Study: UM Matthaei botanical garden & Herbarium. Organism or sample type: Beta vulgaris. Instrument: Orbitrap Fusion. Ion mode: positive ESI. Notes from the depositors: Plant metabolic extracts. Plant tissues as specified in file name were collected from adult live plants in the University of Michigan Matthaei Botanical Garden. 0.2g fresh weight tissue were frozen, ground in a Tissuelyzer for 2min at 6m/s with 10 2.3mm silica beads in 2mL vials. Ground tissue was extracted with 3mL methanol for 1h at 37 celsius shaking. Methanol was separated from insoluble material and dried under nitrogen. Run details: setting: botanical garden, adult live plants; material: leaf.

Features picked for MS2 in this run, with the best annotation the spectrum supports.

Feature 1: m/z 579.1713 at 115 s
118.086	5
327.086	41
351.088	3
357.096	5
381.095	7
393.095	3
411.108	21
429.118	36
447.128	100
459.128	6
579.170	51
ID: Likely formula C27H30O14 ([M+H]+, ion C27H31O14+).
Annotated peaks: 579.170: C27H31O14+ (precursor) | 459.128: C23H23O10+ loss of C4H8O4 | 447.128: C22H23O10+ loss of C5H8O4 | 429.118: C22H21O9+ loss of C5H10O5 | 411.108: C22H19O8+ loss of C5H12O6 | 357.096: C19H17O7+ | 327.086: C18H15O6+

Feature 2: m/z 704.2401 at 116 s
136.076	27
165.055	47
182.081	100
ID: No annotation.

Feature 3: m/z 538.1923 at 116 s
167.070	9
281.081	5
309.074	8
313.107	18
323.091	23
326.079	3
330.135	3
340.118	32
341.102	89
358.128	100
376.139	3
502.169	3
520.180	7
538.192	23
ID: Likely formula C25H31NO12 ([M+H]+, ion C25H32NO12+).
Annotated peaks: 538.192: C25H32NO12+ (precursor) | 520.180: C25H30NO11+ loss of H2O | 358.128: C19H20NO6+ loss of C6H12O6 | 341.102: C19H17O6+ loss of C6H15NO6 | 340.118: C19H18NO5+ loss of C6H14O7 | 313.107: C18H17O5+ | 281.081: C17H13O4+ | 167.070: C9H11O3+

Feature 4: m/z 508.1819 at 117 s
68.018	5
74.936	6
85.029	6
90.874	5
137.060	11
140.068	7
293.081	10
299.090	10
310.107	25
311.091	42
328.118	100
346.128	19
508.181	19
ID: Likely formula C24H29NO11 ([M+H]+, ion C24H30NO11+).
Annotated peaks: 508.181: C24H30NO11+ (precursor) | 346.128: C18H20NO6+ loss of C6H10O5 | 328.118: C18H18NO5+ loss of C6H12O6 | 311.091: C18H15O5+ loss of C6H15NO6 | 310.107: C18H16NO4+ loss of C6H14O7 | 137.060: C8H9O2+ | 85.029: C4H5O2+

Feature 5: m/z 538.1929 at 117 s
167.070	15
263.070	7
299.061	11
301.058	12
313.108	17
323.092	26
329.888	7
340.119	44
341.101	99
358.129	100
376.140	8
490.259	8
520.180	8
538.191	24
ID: Likely formula C25H31NO12 ([M+H]+, ion C25H32NO12+).
Annotated peaks: 538.191: C25H32NO12+ (precursor) | 520.180: C25H30NO11+ loss of H2O | 376.140: C19H22NO7+ loss of C6H10O5 | 358.129: C19H20NO6+ loss of C6H12O6 | 341.101: C19H17O6+ loss of C6H15NO6 | 340.119: C19H18NO5+ loss of C6H14O7 | 313.108: C18H17O5+ | 301.058: C15H11NO6+• | 299.061: C9H15O11+ | 263.070: C17H11O3+ | 167.070: C9H11O3+

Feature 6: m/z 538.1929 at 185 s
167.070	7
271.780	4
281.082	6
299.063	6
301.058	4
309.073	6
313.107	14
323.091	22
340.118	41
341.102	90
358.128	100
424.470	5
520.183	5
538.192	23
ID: Likely formula C25H31NO12 ([M+H]+, ion C25H32NO12+).
Annotated peaks: 538.192: C25H32NO12+ (precursor) | 520.183: C25H30NO11+ loss of H2O | 358.128: C19H20NO6+ loss of C6H12O6 | 341.102: C19H17O6+ loss of C6H15NO6 | 340.118: C19H18NO5+ loss of C6H14O7 | 313.107: C18H17O5+ | 299.063: C9H15O11+ | 281.082: C17H13O4+ | 167.070: C9H11O3+

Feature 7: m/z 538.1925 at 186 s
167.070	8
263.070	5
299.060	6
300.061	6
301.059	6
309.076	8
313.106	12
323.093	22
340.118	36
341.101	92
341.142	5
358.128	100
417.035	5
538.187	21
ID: Likely formula C25H31NO12 ([M+H]+, ion C25H32NO12+).
Annotated peaks: 538.187: C25H32NO12+ (precursor) | 358.128: C19H20NO6+ loss of C6H12O6 | 341.101: C19H17O6+ loss of C6H15NO6 | 340.118: C19H18NO5+ loss of C6H14O7 | 313.106: C18H17O5+ | 299.060: C9H15O11+ | 263.070: C17H11O3+ | 167.070: C9H11O3+

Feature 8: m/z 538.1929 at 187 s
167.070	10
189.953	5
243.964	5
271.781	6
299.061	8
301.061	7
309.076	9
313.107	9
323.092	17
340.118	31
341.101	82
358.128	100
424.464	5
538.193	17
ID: Likely formula C25H31NO12 ([M+H]+, ion C25H32NO12+).
Annotated peaks: 538.193: C25H32NO12+ (precursor) | 358.128: C19H20NO6+ loss of C6H12O6 | 341.101: C19H17O6+ loss of C6H15NO6 | 340.118: C19H18NO5+ loss of C6H14O7 | 313.107: C18H17O5+ | 299.061: C9H15O11+ | 167.070: C9H11O3+

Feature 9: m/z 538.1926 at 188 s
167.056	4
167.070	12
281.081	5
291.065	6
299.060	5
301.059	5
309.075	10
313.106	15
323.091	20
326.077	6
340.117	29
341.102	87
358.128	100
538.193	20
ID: Likely formula C25H31NO12 ([M+H]+, ion C25H32NO12+).
Annotated peaks: 538.193: C25H32NO12+ (precursor) | 358.128: C19H20NO6+ loss of C6H12O6 | 341.102: C19H17O6+ loss of C6H15NO6 | 340.117: C19H18NO5+ loss of C6H14O7 | 313.106: C18H17O5+ | 299.060: C9H15O11+ | 291.065: C18H11O4+ | 281.081: C17H13O4+ | 167.070: C9H11O3+ | 167.056: C5H11O6+

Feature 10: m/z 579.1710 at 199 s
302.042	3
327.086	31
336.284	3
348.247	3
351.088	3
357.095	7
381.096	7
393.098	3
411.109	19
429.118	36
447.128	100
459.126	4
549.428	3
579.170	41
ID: Likely formula C27H30O14 ([M+H]+, ion C27H31O14+).
Annotated peaks: 579.170: C27H31O14+ (precursor) | 447.128: C22H23O10+ loss of C5H8O4 | 429.118: C22H21O9+ loss of C5H10O5 | 411.109: C22H19O8+ loss of C5H12O6 | 381.096: C21H17O7+ loss of C6H14O7 | 357.095: C19H17O7+ | 327.086: C18H15O6+

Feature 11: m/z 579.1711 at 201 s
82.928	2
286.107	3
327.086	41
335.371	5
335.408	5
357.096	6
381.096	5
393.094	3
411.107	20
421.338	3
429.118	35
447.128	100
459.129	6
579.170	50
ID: Likely formula C27H30O14 ([M+H]+, ion C27H31O14+).
Annotated peaks: 579.170: C27H31O14+ (precursor) | 459.129: C23H23O10+ loss of C4H8O4 | 447.128: C22H23O10+ loss of C5H8O4 | 429.118: C22H21O9+ loss of C5H10O5 | 411.107: C22H19O8+ loss of C5H12O6 | 381.096: C21H17O7+ loss of C6H14O7 | 357.096: C19H17O7+ | 327.086: C18H15O6+

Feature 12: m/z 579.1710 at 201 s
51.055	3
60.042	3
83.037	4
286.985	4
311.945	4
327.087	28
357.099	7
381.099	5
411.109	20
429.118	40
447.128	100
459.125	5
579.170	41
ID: Likely formula C27H30O14 ([M+H]+, ion C27H31O14+).
Annotated peaks: 579.170: C27H31O14+ (precursor) | 447.128: C22H23O10+ loss of C5H8O4 | 429.118: C22H21O9+ loss of C5H10O5 | 411.109: C22H19O8+ loss of C5H12O6 | 381.099: C21H17O7+ loss of C6H14O7 | 327.087: C18H15O6+

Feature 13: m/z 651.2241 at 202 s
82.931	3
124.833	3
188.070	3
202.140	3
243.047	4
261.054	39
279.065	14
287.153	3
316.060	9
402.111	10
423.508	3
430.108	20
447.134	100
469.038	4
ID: Ion C37H28FN8O3+; neutral C37H27FN8O3, RDBE 28; structure open.
Annotated peaks: 279.065: C10H8FN6O3+ | 243.047: C14H8FO3+

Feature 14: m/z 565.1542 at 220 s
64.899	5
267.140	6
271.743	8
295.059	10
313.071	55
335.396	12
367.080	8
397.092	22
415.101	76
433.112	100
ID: Ion formula C26H29O14+; adduct and structure open.
Annotated peaks: 433.112: C21H21O10+ loss of C5H8O4 | 415.101: C21H19O9+ loss of C5H10O5 | 397.092: C21H17O8+ loss of C5H12O6 | 313.071: C17H13O6+ | 295.059: C17H11O5+

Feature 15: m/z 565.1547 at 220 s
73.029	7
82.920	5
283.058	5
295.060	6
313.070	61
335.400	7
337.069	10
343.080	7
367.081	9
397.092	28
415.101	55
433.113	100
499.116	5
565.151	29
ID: Ion formula C26H29O14+; adduct and structure open.
Annotated peaks: 565.151: C26H29O14+ (precursor) | 433.113: C21H21O10+ loss of C5H8O4 | 415.101: C21H19O9+ loss of C5H10O5 | 397.092: C21H17O8+ loss of C5H12O6 | 367.081: C20H15O7+ loss of C6H14O7 | 343.080: C18H15O7+ | 337.069: C19H13O6+ | 313.070: C17H13O6+ | 295.060: C17H11O5+ | 73.029: C3H5O2+

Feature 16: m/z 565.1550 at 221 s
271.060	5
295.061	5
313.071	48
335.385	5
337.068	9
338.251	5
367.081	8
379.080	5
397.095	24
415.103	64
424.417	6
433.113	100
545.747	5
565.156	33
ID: Ion formula C26H29O14+; adduct and structure open.
Annotated peaks: 565.156: C26H29O14+ (precursor) | 433.113: C21H21O10+ loss of C5H8O4 | 415.103: C21H19O9+ loss of C5H10O5 | 367.081: C20H15O7+ loss of C6H14O7 | 313.071: C17H13O6+ | 295.061: C17H11O5+ | 271.060: C15H11O5+

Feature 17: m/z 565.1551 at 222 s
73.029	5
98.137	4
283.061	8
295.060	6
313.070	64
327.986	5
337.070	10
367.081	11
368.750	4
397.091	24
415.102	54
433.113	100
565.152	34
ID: Ion formula C26H29O14+; adduct and structure open.
Annotated peaks: 565.152: C26H29O14+ (precursor) | 433.113: C21H21O10+ loss of C5H8O4 | 415.102: C21H19O9+ loss of C5H10O5 | 397.091: C21H17O8+ loss of C5H12O6 | 367.081: C20H15O7+ loss of C6H14O7 | 337.070: C19H13O6+ | 313.070: C17H13O6+ | 295.060: C17H11O5+ | 283.061: C16H11O5+ | 73.029: C3H5O2+

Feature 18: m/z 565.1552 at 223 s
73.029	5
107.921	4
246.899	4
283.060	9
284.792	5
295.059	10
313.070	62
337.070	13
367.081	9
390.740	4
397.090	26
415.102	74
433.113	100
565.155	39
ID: Ion formula C26H29O14+; adduct and structure open.
Annotated peaks: 565.155: C26H29O14+ (precursor) | 433.113: C21H21O10+ loss of C5H8O4 | 415.102: C21H19O9+ loss of C5H10O5 | 397.090: C21H17O8+ loss of C5H12O6 | 367.081: C20H15O7+ loss of C6H14O7 | 337.070: C19H13O6+ | 313.070: C17H13O6+ | 295.059: C17H11O5+ | 283.060: C16H11O5+ | 73.029: C3H5O2+

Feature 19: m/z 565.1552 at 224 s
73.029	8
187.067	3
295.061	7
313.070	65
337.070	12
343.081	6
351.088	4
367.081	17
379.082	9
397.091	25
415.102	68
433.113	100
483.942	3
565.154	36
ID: Ion formula C26H29O14+; adduct and structure open.
Annotated peaks: 565.154: C26H29O14+ (precursor) | 433.113: C21H21O10+ loss of C5H8O4 | 415.102: C21H19O9+ loss of C5H10O5 | 397.091: C21H17O8+ loss of C5H12O6 | 367.081: C20H15O7+ loss of C6H14O7 | 343.081: C18H15O7+ | 337.070: C19H13O6+ | 313.070: C17H13O6+ | 295.061: C17H11O5+ | 73.029: C3H5O2+

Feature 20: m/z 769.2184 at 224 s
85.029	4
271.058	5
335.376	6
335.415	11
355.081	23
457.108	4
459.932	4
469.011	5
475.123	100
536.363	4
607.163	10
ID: Likely formula C34H40O20 ([M+H]+, ion C34H41O20+).
Annotated peaks: 475.123: C23H23O11+ | 469.011: C14H13O18+ | 355.081: C19H15O7+

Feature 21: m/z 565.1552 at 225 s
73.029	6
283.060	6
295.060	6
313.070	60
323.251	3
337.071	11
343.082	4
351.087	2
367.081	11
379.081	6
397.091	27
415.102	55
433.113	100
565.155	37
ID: Ion formula C26H29O14+; adduct and structure open.
Annotated peaks: 565.155: C26H29O14+ (precursor) | 433.113: C21H21O10+ loss of C5H8O4 | 415.102: C21H19O9+ loss of C5H10O5 | 397.091: C21H17O8+ loss of C5H12O6 | 367.081: C20H15O7+ loss of C6H14O7 | 337.071: C19H13O6+ | 313.070: C17H13O6+ | 295.060: C17H11O5+ | 283.060: C16H11O5+ | 73.029: C3H5O2+

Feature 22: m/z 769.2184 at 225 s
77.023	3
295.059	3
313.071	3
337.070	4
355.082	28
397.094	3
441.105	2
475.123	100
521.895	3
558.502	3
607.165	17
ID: Likely formula C34H40O20 ([M+H]+, ion C34H41O20+). Class: Flavonoids.
Annotated peaks: 607.165: C28H31O15+ loss of C6H10O5 | 475.123: C23H23O11+ | 355.082: C19H15O7+

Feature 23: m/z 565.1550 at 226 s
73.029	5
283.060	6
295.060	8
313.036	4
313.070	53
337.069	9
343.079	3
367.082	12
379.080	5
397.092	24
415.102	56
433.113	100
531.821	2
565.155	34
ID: Ion formula C26H29O14+; adduct and structure open.
Annotated peaks: 565.155: C26H29O14+ (precursor) | 433.113: C21H21O10+ loss of C5H8O4 | 415.102: C21H19O9+ loss of C5H10O5 | 397.092: C21H17O8+ loss of C5H12O6 | 367.082: C20H15O7+ loss of C6H14O7 | 313.070: C17H13O6+ | 295.060: C17H11O5+ | 283.060: C16H11O5+ | 73.029: C3H5O2+

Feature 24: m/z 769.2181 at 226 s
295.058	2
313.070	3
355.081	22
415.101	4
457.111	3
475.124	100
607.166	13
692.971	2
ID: Likely formula C34H40O20 ([M+H]+, ion C34H41O20+).
Annotated peaks: 607.166: C28H31O15+ loss of C6H10O5 | 475.124: C23H23O11+ | 355.081: C19H15O7+

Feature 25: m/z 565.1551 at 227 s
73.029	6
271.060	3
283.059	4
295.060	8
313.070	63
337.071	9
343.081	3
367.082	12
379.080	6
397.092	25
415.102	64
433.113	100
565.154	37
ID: Ion formula C26H29O14+; adduct and structure open.
Annotated peaks: 565.154: C26H29O14+ (precursor) | 433.113: C21H21O10+ loss of C5H8O4 | 415.102: C21H19O9+ loss of C5H10O5 | 397.092: C21H17O8+ loss of C5H12O6 | 367.082: C20H15O7+ loss of C6H14O7 | 337.071: C19H13O6+ | 313.070: C17H13O6+ | 295.060: C17H11O5+ | 283.059: C16H11O5+ | 73.029: C3H5O2+

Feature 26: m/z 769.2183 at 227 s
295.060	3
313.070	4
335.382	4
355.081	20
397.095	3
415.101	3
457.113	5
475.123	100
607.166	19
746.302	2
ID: Likely formula C34H40O20 ([M+H]+, ion C34H41O20+).
Annotated peaks: 607.166: C28H31O15+ loss of C6H10O5 | 475.123: C23H23O11+ | 457.113: C23H21O10+ | 355.081: C19H15O7+

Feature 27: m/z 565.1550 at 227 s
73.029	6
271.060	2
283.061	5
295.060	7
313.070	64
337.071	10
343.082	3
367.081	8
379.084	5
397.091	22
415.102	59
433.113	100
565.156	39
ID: Ion formula C26H29O14+; adduct and structure open.
Annotated peaks: 565.156: C26H29O14+ (precursor) | 433.113: C21H21O10+ loss of C5H8O4 | 415.102: C21H19O9+ loss of C5H10O5 | 397.091: C21H17O8+ loss of C5H12O6 | 367.081: C20H15O7+ loss of C6H14O7 | 337.071: C19H13O6+ | 313.070: C17H13O6+ | 295.060: C17H11O5+ | 283.061: C16H11O5+ | 73.029: C3H5O2+

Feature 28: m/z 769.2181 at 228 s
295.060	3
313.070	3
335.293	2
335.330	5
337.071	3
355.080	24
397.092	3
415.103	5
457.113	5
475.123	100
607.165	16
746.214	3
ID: Likely formula C34H40O20 ([M+H]+, ion C34H41O20+).
Annotated peaks: 607.165: C28H31O15+ loss of C6H10O5 | 475.123: C23H23O11+ | 457.113: C23H21O10+ | 415.103: C21H19O9+ | 355.080: C19H15O7+

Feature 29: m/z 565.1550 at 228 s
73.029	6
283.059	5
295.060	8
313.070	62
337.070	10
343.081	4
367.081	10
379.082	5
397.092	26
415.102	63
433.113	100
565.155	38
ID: Ion formula C26H29O14+; adduct and structure open.
Annotated peaks: 565.155: C26H29O14+ (precursor) | 433.113: C21H21O10+ loss of C5H8O4 | 415.102: C21H19O9+ loss of C5H10O5 | 397.092: C21H17O8+ loss of C5H12O6 | 367.081: C20H15O7+ loss of C6H14O7 | 337.070: C19H13O6+ | 313.070: C17H13O6+ | 295.060: C17H11O5+ | 283.059: C16H11O5+ | 73.029: C3H5O2+

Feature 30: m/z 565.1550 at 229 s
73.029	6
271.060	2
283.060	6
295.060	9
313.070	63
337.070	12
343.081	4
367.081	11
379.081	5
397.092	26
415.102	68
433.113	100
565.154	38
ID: Ion formula C26H29O14+; adduct and structure open.
Annotated peaks: 565.154: C26H29O14+ (precursor) | 433.113: C21H21O10+ loss of C5H8O4 | 415.102: C21H19O9+ loss of C5H10O5 | 397.092: C21H17O8+ loss of C5H12O6 | 367.081: C20H15O7+ loss of C6H14O7 | 337.070: C19H13O6+ | 313.070: C17H13O6+ | 295.060: C17H11O5+ | 283.060: C16H11O5+ | 73.029: C3H5O2+

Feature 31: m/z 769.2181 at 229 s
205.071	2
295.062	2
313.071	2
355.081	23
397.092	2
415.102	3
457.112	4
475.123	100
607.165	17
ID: Likely formula C34H40O20 ([M+H]+, ion C34H41O20+).
Annotated peaks: 607.165: C28H31O15+ loss of C6H10O5 | 475.123: C23H23O11+ | 355.081: C19H15O7+

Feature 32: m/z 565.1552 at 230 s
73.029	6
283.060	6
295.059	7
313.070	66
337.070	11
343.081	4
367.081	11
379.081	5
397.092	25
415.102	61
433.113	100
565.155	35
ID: Ion formula C26H29O14+; adduct and structure open.
Annotated peaks: 565.155: C26H29O14+ (precursor) | 433.113: C21H21O10+ loss of C5H8O4 | 415.102: C21H19O9+ loss of C5H10O5 | 397.092: C21H17O8+ loss of C5H12O6 | 367.081: C20H15O7+ loss of C6H14O7 | 337.070: C19H13O6+ | 313.070: C17H13O6+ | 295.059: C17H11O5+ | 283.060: C16H11O5+ | 73.029: C3H5O2+

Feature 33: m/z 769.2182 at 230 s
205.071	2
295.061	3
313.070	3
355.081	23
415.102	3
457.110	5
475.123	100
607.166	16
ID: Likely formula C34H40O20 ([M+H]+, ion C34H41O20+).
Annotated peaks: 607.166: C28H31O15+ loss of C6H10O5 | 475.123: C23H23O11+ | 355.081: C19H15O7+
